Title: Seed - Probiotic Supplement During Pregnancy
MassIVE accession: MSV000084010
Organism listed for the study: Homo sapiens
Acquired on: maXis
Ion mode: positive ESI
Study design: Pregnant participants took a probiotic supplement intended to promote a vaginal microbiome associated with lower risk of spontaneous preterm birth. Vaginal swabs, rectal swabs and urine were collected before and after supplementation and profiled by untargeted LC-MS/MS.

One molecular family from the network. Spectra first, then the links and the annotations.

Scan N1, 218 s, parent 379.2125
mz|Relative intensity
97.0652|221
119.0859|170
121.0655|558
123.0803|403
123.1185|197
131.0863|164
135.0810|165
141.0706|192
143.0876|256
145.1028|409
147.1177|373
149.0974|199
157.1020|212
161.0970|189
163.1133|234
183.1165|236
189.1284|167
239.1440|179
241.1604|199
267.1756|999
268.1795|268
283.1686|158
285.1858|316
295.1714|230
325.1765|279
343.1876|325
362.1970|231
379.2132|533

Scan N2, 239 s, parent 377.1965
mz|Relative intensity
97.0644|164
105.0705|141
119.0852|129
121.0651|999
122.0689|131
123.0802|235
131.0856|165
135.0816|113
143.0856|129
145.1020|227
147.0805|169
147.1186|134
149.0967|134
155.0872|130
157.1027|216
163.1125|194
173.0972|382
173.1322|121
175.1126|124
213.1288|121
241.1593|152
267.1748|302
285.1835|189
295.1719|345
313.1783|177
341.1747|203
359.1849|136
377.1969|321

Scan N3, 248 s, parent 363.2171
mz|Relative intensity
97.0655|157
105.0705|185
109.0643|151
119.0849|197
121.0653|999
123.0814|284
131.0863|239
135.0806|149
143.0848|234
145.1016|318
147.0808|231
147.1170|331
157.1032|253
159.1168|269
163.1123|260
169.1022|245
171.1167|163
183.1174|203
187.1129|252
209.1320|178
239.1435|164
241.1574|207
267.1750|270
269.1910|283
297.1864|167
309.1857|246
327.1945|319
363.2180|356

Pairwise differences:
N2 vs N3: delta m/z 13.9794, +O -H2
N1 vs N3: delta m/z 15.9954, +O

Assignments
N3: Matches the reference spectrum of Hydrocortisone. Formula C21H30O5, ion [M+H]+, structure C1CC2(C)C(=CC1=O)CCC1C2C(O)CC2(C)C1CCC2(O)C(=O)CO.
N2: Ion C21H29O6+, likely [M+H]+ of C21H28O6; structure open.
N1: Tentative: 18-hydroxycortisol (C21H30O6, [M+H]+), CC12CCC(=O)C=C1CCC1C2C(O)CC2(CO)C1CCC2(O)C(=O)CO, or a close isomer.
